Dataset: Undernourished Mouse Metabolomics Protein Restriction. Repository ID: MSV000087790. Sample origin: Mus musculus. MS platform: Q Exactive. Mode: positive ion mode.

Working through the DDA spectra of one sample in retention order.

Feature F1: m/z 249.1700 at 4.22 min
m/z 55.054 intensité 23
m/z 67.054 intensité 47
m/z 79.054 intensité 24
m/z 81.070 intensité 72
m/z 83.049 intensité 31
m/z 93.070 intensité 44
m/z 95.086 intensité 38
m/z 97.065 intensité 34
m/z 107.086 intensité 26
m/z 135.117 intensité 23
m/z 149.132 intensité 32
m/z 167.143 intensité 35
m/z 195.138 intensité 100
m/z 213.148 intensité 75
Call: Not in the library, but it fragments like 12-Hydroxy lauric acid (O=C(O)CCCCCCCCCCCO) offset by +31.9898 = +O2. Formula C12H24O5, [M+H]+. Treat the relationship as a lead only.
Peak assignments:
213.148: C12H21O3+
195.138: C12H19O2+
135.117: C10H15+
107.086: C8H11+
97.065: C6H9O+
95.086: C7H11+
93.070: C7H9+
83.049: C5H7O+
81.070: C6H9+
79.054: C6H7+
67.054: C5H7+
55.054: C4H7+

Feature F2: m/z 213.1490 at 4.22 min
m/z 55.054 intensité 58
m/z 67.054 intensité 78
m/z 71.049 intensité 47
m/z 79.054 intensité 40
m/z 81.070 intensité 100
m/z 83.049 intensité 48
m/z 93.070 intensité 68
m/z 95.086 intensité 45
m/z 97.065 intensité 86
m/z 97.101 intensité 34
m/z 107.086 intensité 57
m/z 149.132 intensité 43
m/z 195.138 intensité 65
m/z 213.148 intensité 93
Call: Formula only (level 4): ion C12H21O3+; adduct uncertain. May be an in-source fragment of F1.
Peak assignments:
213.148: precursor
195.138: C12H19O2+
149.132: C11H17+
107.086: C8H11+
97.101: C7H13+
97.065: C6H9O+
95.086: C7H11+
93.070: C7H9+
83.049: C5H7O+
81.070: C6H9+
79.054: C6H7+
71.049: C4H7O+
67.054: C5H7+
55.054: C4H7+

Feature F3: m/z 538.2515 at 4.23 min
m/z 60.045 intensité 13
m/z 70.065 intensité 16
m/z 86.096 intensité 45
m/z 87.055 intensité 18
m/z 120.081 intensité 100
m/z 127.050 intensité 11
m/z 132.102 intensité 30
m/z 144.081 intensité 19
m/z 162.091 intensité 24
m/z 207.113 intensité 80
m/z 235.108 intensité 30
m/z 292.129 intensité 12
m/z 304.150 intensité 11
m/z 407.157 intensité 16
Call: C24H36N5O9+; most likely C24H35N5O9 as [M+H]+. No structure assigned. Class: Polypeptides. Estimated probability 0.99.
Candidates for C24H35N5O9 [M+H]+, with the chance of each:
CC(C)CC(NC(=O)C(CC(=O)O)NC(=O)CNC(=O)C(Cc1ccccc1)NC(=O)C(N)CO)C(=O)O (in silico): 0.10
CCC(C)C(NC(=O)C(CC(=O)O)NC(=O)CNC(=O)C(Cc1ccccc1)NC(=O)C(N)CO)C(=O)O (in silico): 0.03
other: 0.87
Peak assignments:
407.157: C18H23N4O7+
304.150: C12H22N3O6+
292.129: C14H18N3O4+
235.108: C12H15N2O3+
207.113: C11H15N2O2+
162.091: C10H12NO+
144.081: C10H10N+
132.102: C6H14NO2+
127.050: C5H7N2O2+
120.081: C8H10N+
87.055: C3H7N2O+
86.096: C5H12N+
70.065: C4H8N+
60.045: C2H6NO+

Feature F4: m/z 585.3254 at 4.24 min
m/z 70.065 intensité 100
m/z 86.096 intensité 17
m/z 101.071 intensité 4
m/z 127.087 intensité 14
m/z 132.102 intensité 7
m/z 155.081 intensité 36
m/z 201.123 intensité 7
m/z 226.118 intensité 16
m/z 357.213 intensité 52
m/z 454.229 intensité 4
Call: C26H45N6O9+; most likely C26H44N6O9 as [M+H]+. No structure assigned. Class: Polypeptides. Estimated probability 0.91.
Peak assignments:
226.118: C10H16N3O3+
201.123: C9H17N2O3+
155.081: C7H11N2O2+
132.102: C6H14NO2+
127.087: C6H11N2O+
86.096: C5H12N+
70.065: C4H8N+

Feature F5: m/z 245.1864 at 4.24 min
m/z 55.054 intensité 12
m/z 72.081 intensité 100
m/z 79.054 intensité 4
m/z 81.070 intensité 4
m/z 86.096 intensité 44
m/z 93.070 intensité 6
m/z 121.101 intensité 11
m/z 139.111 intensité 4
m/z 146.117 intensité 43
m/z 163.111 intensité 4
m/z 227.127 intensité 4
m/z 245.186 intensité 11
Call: C12H25N2O3+; most likely C12H24N2O3 as [M+H]+. No structure assigned. Class: Carboxylic acids and derivatives. Estimated probability 0.96.
Peak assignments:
245.186: precursor
163.111: C11H15O+
146.117: C7H16NO2+
139.111: C9H15O+
121.101: C9H13+
93.070: C7H9+
86.096: C5H12N+
81.070: C6H9+
79.054: C6H7+
72.081: C4H10N+
55.054: C4H7+

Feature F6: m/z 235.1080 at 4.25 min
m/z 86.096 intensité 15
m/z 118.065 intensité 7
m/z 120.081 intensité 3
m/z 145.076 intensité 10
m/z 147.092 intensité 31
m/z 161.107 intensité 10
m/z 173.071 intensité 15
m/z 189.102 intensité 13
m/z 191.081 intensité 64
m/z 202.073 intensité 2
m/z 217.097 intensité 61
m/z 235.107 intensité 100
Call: The ion is C12H15N2O3+. Class: Diazanaphthalenes. Estimated probability 1.00.
Peak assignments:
235.107: precursor
217.097: C12H13N2O2+
191.081: C10H11N2O2+
189.102: C11H13N2O+
173.071: C10H9N2O+
161.107: C10H13N2+
147.092: C9H11N2+
145.076: C9H9N2+
118.065: C8H8N+

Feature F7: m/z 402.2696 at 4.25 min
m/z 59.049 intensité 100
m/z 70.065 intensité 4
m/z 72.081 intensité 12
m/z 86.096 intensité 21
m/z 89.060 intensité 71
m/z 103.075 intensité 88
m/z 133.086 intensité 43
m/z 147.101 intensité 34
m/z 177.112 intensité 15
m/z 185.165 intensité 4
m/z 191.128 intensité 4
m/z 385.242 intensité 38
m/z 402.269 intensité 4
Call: The ion is C17H40NO9+. Estimated probability 1.00.
Peak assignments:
402.269: precursor
385.242: C17H37O9+
177.112: C8H17O4+
147.101: C7H15O3+
133.086: C6H13O3+
103.075: C5H11O2+
89.060: C4H9O2+
59.049: C3H7O+

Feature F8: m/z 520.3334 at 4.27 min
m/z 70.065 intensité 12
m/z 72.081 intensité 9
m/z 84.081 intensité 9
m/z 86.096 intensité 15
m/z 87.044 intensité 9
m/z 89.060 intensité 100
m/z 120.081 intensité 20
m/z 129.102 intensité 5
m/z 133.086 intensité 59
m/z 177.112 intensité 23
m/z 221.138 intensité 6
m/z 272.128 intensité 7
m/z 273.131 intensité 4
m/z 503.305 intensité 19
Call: The ion is C22H50NO12+. Class: Organooxygen compounds. Estimated probability 0.96.
Peak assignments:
503.305: C22H47O12+
272.128: C16H18NO3+
221.138: C10H21O5+
177.112: C8H17O4+
133.086: C6H13O3+
89.060: C4H9O2+
87.044: C4H7O2+

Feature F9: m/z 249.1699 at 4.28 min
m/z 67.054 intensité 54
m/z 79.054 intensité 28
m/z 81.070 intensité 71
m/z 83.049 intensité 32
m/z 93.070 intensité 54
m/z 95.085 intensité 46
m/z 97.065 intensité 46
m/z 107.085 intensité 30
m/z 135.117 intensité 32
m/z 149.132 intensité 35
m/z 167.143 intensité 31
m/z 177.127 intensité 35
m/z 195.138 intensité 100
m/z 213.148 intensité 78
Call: The ion is C12H25O5+. Estimated probability 1.00.
Peak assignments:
213.148: C12H21O3+
195.138: C12H19O2+
177.127: C12H17O+
167.143: C11H19O+
149.132: C11H17+
135.117: C10H15+
107.085: C8H11+
97.065: C6H9O+
95.085: C7H11+
93.070: C7H9+
83.049: C5H7O+
81.070: C6H9+
79.054: C6H7+
67.054: C5H7+

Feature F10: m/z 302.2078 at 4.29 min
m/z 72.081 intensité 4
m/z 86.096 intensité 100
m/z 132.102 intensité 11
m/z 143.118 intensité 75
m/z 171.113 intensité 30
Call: C14H28N3O4+; most likely C14H27N3O4 as [M+H]+. No structure assigned. Estimated probability 0.98.
Candidates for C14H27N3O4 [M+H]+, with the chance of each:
Gly-Ile-Ile, CCC(C)C(NC(=O)C(NC(=O)CN)C(C)CC)C(=O)O: 0.17
Gly-Leu-Ile, CCC(C)C(NC(=O)C(CC(C)C)NC(=O)CN)C(=O)O: 0.05
Gly-Ile-Leu, CCC(C)C(NC(=O)CN)C(=O)NC(CC(C)C)C(=O)O: 0.04
other: 0.74
Peak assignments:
171.113: C8H15N2O2+
143.118: C7H15N2O+
132.102: C6H14NO2+
86.096: C5H12N+
72.081: C4H10N+

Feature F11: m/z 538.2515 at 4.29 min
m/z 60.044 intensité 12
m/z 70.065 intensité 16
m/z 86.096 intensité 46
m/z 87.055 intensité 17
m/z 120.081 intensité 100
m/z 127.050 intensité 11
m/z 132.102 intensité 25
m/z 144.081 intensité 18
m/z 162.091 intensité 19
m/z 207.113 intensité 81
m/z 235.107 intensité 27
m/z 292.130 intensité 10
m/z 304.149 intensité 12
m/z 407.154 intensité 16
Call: C24H36N5O9+; most likely C24H35N5O9 as [M+H]+. No structure assigned. Estimated probability 0.99.
Candidates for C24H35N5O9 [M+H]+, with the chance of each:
CC(C)CC(NC(=O)C(CC(=O)O)NC(=O)CNC(=O)C(Cc1ccccc1)NC(=O)C(N)CO)C(=O)O (in silico): 0.10
CCC(C)C(NC(=O)C(CC(=O)O)NC(=O)CNC(=O)C(Cc1ccccc1)NC(=O)C(N)CO)C(=O)O (in silico): 0.03
other: 0.87
Peak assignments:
407.154: C18H23N4O7+
304.149: C12H22N3O6+
235.107: C12H15N2O3+
207.113: C11H15N2O2+
162.091: C10H12NO+
144.081: C10H10N+
132.102: C6H14NO2+
127.050: C5H7N2O2+
120.081: C8H10N+
87.055: C3H7N2O+
86.096: C5H12N+
70.065: C4H8N+
60.044: C2H6NO+

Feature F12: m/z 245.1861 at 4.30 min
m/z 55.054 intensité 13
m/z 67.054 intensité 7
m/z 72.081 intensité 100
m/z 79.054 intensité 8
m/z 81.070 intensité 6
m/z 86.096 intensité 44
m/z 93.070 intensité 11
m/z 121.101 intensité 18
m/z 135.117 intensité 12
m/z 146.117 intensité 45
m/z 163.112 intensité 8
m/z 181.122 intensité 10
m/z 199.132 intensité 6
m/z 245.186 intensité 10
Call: C12H25N2O3+; most likely C12H24N2O3 as [M+H]+. No structure assigned. Class: Carboxylic acids and derivatives. Estimated probability 0.99.
Peak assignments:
245.186: precursor
199.132: C11H19O3+
181.122: C11H17O2+
163.112: C11H15O+
146.117: C7H16NO2+
135.117: C10H15+
121.101: C9H13+
93.070: C7H9+
86.096: C5H12N+
81.070: C6H9+
79.054: C6H7+
72.081: C4H10N+
67.054: C5H7+
55.054: C4H7+

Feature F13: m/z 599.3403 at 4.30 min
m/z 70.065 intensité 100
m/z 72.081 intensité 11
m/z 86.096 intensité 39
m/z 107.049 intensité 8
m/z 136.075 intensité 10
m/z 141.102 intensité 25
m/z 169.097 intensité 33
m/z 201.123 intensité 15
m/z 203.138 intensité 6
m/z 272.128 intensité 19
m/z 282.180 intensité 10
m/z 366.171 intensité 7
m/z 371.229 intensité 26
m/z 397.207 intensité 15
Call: C27H47N6O9+; most likely C27H46N6O9 as [M+H]+. No structure assigned. Class: Polypeptides. Estimated probability 0.96.
Peak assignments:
397.207: C18H29N4O6+
282.180: C14H24N3O3+
272.128: C16H18NO3+
203.138: C9H19N2O3+
201.123: C9H17N2O3+
169.097: C8H13N2O2+
141.102: C7H13N2O+
136.075: C8H10NO+
107.049: C7H7O+
86.096: C5H12N+
72.081: C4H10N+
70.065: C4H8N+

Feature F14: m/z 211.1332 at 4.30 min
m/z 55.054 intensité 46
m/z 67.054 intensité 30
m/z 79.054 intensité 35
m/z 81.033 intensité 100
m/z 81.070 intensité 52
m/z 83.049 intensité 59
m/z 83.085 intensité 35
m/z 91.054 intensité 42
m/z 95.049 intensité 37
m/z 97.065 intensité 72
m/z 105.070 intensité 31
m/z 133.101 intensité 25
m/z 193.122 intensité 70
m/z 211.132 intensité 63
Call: The ion is C12H19O3+. Estimated probability 1.00.
Peak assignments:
211.132: precursor
193.122: C12H17O2+
133.101: C10H13+
105.070: C8H9+
97.065: C6H9O+
95.049: C6H7O+
91.054: C7H7+
83.085: C6H11+
83.049: C5H7O+
81.070: C6H9+
81.033: C5H5O+
79.054: C6H7+
67.054: C5H7+
55.054: C4H7+

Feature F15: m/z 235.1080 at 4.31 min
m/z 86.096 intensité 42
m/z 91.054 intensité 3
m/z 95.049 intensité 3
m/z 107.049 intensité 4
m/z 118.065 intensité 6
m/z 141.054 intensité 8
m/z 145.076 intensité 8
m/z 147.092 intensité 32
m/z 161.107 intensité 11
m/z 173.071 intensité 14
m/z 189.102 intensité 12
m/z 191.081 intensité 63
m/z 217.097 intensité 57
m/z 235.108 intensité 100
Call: The ion is C12H15N2O3+. Estimated probability 0.98.
Peak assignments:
235.108: precursor
217.097: C12H13N2O2+
191.081: C10H11N2O2+
189.102: C11H13N2O+
173.071: C10H9N2O+
161.107: C10H13N2+
147.092: C9H11N2+
145.076: C9H9N2+
141.054: C7H9O3+
118.065: C8H8N+
107.049: C7H7O+
95.049: C6H7O+
91.054: C7H7+

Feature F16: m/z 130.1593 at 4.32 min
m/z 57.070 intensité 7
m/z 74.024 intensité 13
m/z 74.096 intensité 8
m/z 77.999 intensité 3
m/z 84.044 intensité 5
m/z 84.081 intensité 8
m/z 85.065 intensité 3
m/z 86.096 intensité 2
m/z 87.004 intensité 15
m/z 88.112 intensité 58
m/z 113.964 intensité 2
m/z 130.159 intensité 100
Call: The ion is C8H20N+. Estimated probability 1.00.
Peak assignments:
130.159: precursor
88.112: C5H14N+
74.096: C4H12N+
57.070: C4H9+

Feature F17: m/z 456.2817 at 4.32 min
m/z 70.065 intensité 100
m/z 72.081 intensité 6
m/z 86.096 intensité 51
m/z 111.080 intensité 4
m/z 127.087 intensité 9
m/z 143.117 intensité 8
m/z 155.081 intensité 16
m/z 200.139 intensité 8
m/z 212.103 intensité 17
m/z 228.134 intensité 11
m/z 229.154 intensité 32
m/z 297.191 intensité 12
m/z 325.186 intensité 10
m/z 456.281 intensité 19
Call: C21H38N5O6+; most likely C21H37N5O6 as [M+H]+. No structure assigned. Class: Polypeptides. Estimated probability 0.97.
Peak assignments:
456.281: precursor
325.186: C15H25N4O4+
297.191: C14H25N4O3+
229.154: C11H21N2O3+
228.134: C10H18N3O3+
212.103: C9H14N3O3+
200.139: C9H18N3O2+
155.081: C7H11N2O2+
143.117: C7H15N2O+
127.087: C6H11N2O+
111.080: C7H11O+
86.096: C5H12N+
72.081: C4H10N+
70.065: C4H8N+

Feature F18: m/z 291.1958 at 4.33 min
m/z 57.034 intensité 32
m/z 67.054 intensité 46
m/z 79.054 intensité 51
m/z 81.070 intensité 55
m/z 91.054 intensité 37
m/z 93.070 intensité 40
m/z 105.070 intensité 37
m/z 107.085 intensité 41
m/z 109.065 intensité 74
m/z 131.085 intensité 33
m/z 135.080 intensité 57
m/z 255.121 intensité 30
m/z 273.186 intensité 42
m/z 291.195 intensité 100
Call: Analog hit: FA 18:3;O2 | [M+H-H2O]+ | delta -2.0157 | -H2. Ion formula C18H27O3+. The formula is firmer than the structure.
Peak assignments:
291.195: precursor
135.080: C9H11O+
131.085: C10H11+
109.065: C7H9O+
107.085: C8H11+
105.070: C8H9+
93.070: C7H9+
91.054: C7H7+
81.070: C6H9+
79.054: C6H7+
67.054: C5H7+
57.034: C3H5O+

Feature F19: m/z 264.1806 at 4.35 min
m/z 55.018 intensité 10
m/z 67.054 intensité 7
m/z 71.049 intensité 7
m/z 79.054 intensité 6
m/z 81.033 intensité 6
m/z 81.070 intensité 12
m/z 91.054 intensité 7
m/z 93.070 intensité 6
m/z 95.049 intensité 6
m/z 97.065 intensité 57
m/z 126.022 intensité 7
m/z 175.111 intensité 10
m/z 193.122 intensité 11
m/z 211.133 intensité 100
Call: The ion is C12H26NO5+. Estimated probability 1.00.
Peak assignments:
211.133: C12H19O3+
193.122: C12H17O2+
175.111: C12H15O+
97.065: C6H9O+
95.049: C6H7O+
93.070: C7H9+
91.054: C7H7+
81.070: C6H9+
81.033: C5H5O+
79.054: C6H7+
71.049: C4H7O+
67.054: C5H7+
55.018: C3H3O+

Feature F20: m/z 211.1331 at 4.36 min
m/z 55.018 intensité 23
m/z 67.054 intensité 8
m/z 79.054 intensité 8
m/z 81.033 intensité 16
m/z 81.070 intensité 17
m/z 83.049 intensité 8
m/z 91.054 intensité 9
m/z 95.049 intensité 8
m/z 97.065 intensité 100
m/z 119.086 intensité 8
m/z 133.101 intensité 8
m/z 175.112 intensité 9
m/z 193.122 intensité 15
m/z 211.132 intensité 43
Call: The ion is C12H19O3+. Estimated probability 1.00.
Peak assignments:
211.132: precursor
193.122: C12H17O2+
175.112: C12H15O+
133.101: C10H13+
119.086: C9H11+
97.065: C6H9O+
95.049: C6H7O+
91.054: C7H7+
83.049: C5H7O+
81.070: C6H9+
81.033: C5H5O+
79.054: C6H7+
67.054: C5H7+
55.018: C3H3O+

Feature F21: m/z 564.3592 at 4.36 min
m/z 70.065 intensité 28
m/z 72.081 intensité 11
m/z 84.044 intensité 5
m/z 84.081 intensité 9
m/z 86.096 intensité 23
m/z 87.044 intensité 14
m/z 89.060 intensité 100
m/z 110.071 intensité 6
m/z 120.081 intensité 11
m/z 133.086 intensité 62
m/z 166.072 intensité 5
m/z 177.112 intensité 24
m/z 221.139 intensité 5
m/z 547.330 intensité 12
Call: The ion is C24H54NO13+. Class: Organooxygen compounds. Estimated probability 1.00.
Peak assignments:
547.330: C24H51O13+
221.139: C10H21O5+
177.112: C8H17O4+
133.086: C6H13O3+
89.060: C4H9O2+
87.044: C4H7O2+

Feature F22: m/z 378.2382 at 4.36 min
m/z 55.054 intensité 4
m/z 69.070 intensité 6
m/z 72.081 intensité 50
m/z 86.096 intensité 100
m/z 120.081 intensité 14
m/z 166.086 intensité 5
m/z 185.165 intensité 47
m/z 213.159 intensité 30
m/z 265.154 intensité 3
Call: C20H32N3O4+; most likely C20H31N3O4 as [M+H]+. No structure assigned. Class: Polypeptides. Estimated probability 1.00.
Candidates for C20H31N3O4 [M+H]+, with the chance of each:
Ile-Val-Phe, CCC(C)C(N)C(=O)NC(C(=O)NC(Cc1ccccc1)C(=O)O)C(C)C: 0.44
Leu-Val-Phe, CC(C)CC(N)C(=O)NC(C(=O)NC(Cc1ccccc1)C(=O)O)C(C)C: 0.04
Val-Ile-Phe, CCC(C)C(NC(=O)C(N)C(C)C)C(=O)NC(Cc1ccccc1)C(=O)O: 0.03
other: 0.49
Peak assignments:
213.159: C11H21N2O2+
185.165: C10H21N2O+
166.086: C9H12NO2+
120.081: C8H10N+
86.096: C5H12N+
72.081: C4H10N+
69.070: C5H9+
55.054: C4H7+

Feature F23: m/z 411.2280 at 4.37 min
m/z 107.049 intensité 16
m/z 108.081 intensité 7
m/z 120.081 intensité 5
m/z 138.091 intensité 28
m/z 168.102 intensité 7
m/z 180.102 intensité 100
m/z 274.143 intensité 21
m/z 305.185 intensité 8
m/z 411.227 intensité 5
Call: C24H31N2O4+; most likely C24H30N2O4 as [M+H]+. No structure assigned. Estimated probability 0.89.
Peak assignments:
411.227: precursor
305.185: C17H25N2O3+
274.143: C16H20NO3+
180.102: C10H14NO2+
168.102: C9H14NO2+
138.091: C8H12NO+
120.081: C8H10N+
108.081: C7H10N+
107.049: C7H7O+

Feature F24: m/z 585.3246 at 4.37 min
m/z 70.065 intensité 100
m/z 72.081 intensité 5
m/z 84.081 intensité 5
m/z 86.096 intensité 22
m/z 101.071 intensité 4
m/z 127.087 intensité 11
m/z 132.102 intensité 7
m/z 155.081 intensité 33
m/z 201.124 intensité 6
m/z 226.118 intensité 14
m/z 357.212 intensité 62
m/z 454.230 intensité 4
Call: C26H45N6O9+; most likely C26H44N6O9 as [M+H]+. No structure assigned. Estimated probability 0.91.
Peak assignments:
226.118: C10H16N3O3+
201.124: C9H17N2O3+
155.081: C7H11N2O2+
132.102: C6H14NO2+
127.087: C6H11N2O+
86.096: C5H12N+
84.081: C5H10N+
72.081: C4H10N+
70.065: C4H8N+

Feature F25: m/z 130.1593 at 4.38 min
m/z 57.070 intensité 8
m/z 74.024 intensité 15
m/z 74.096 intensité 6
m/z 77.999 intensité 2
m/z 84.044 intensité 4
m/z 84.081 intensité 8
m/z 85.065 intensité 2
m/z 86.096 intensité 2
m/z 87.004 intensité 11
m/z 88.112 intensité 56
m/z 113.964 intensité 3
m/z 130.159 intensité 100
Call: The ion is C8H20N+. Class: Organonitrogen compounds. Estimated probability 1.00.
Peak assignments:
130.159: precursor
88.112: C5H14N+
74.096: C4H12N+
57.070: C4H9+

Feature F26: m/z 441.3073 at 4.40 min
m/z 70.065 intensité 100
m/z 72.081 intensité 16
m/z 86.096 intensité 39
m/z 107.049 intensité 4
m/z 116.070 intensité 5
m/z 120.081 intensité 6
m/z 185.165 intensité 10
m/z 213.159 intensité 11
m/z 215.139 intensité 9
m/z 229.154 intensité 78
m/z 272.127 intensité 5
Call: C22H41N4O5+; most likely C22H40N4O5 as [M+H]+. No structure assigned. Class: Polypeptides. Estimated probability 1.00.
Peak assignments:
229.154: C11H21N2O3+
215.139: C10H19N2O3+
213.159: C11H21N2O2+
185.165: C10H21N2O+
120.081: C8H10N+
116.070: C5H10NO2+
107.049: C7H7O+
86.096: C5H12N+
72.081: C4H10N+
70.065: C4H8N+

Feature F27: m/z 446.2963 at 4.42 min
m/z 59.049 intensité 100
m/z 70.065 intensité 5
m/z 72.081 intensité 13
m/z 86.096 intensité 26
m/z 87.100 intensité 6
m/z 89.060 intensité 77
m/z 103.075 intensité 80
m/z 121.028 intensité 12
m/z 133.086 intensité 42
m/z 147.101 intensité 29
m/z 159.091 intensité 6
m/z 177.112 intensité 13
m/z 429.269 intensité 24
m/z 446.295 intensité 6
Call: The ion is C19H44NO10+. Estimated probability 1.00.
Peak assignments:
446.295: precursor
429.269: C19H41O10+
177.112: C8H17O4+
147.101: C7H15O3+
133.086: C6H13O3+
121.028: C7H5O2+
103.075: C5H11O2+
89.060: C4H9O2+
59.049: C3H7O+

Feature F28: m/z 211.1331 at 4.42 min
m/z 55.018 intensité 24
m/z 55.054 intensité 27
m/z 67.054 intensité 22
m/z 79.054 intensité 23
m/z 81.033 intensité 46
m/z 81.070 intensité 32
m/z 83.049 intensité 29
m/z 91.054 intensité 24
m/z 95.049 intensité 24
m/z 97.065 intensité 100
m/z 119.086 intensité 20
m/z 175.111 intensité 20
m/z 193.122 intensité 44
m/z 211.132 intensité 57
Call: The ion is C12H19O3+. Estimated probability 1.00.
Peak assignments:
211.132: precursor
193.122: C12H17O2+
175.111: C12H15O+
119.086: C9H11+
97.065: C6H9O+
95.049: C6H7O+
91.054: C7H7+
83.049: C5H7O+
81.070: C6H9+
81.033: C5H5O+
79.054: C6H7+
67.054: C5H7+
55.054: C4H7+
55.018: C3H3O+

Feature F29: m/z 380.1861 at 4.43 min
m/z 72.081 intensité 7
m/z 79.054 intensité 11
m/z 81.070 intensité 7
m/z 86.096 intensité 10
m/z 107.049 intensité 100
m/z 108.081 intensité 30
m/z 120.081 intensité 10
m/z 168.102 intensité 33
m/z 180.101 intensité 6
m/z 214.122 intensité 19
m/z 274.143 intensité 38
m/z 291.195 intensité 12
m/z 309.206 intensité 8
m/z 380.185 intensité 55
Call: Precursor ion composition C23H26NO4+; no structure assigned.
Peak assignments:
380.185: precursor
274.143: C16H20NO3+
214.122: C14H16NO+
180.101: C10H14NO2+
168.102: C9H14NO2+
120.081: C8H10N+
108.081: C7H10N+
107.049: C7H7O+
86.096: C5H12N+
81.070: C6H9+
79.054: C6H7+
72.081: C4H10N+

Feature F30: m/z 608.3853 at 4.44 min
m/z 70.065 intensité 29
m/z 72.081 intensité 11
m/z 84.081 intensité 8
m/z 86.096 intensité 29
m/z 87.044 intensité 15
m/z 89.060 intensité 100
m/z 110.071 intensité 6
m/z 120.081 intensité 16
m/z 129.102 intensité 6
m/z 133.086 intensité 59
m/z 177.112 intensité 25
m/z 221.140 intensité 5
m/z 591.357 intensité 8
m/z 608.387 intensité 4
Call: The ion is C26H58NO14+. Class: Organooxygen compounds. Estimated probability 1.00.
Peak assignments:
608.387: precursor
591.357: C26H55O14+
177.112: C8H17O4+
133.086: C6H13O3+
89.060: C4H9O2+
87.044: C4H7O2+

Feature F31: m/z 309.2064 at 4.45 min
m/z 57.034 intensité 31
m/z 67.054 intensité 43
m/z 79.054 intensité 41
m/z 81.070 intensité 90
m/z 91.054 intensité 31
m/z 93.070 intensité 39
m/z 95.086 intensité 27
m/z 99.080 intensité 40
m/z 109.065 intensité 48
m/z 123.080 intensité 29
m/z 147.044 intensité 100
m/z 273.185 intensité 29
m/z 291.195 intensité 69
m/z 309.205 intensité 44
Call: The ion is C18H29O4+. Estimated probability 1.00.
Peak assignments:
309.205: precursor
291.195: C18H27O3+
273.185: C18H25O2+
147.044: C9H7O2+
123.080: C8H11O+
109.065: C7H9O+
99.080: C6H11O+
95.086: C7H11+
93.070: C7H9+
91.054: C7H7+
81.070: C6H9+
79.054: C6H7+
67.054: C5H7+
57.034: C3H5O+

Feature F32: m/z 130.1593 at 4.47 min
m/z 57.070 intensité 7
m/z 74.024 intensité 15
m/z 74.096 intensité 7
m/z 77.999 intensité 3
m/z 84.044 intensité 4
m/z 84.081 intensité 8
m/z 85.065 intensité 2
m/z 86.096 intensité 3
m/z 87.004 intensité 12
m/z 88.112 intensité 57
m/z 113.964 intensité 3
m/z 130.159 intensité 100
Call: The ion is C8H20N+. Estimated probability 1.00.
Peak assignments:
130.159: precursor
88.112: C5H14N+
86.096: C5H12N+
74.096: C4H12N+
57.070: C4H9+

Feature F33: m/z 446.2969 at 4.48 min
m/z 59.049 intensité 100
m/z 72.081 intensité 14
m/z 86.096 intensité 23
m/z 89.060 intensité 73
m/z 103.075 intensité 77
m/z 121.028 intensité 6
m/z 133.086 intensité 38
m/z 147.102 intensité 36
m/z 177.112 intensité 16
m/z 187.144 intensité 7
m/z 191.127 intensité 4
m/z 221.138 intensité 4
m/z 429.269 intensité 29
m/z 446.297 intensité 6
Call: The ion is C19H44NO10+. Class: Organooxygen compounds. Estimated probability 1.00.
Peak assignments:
446.297: precursor
429.269: C19H41O10+
221.138: C10H21O5+
191.127: C9H19O4+
177.112: C8H17O4+
147.102: C7H15O3+
133.086: C6H13O3+
121.028: C7H5O2+
103.075: C5H11O2+
89.060: C4H9O2+
59.049: C3H7O+
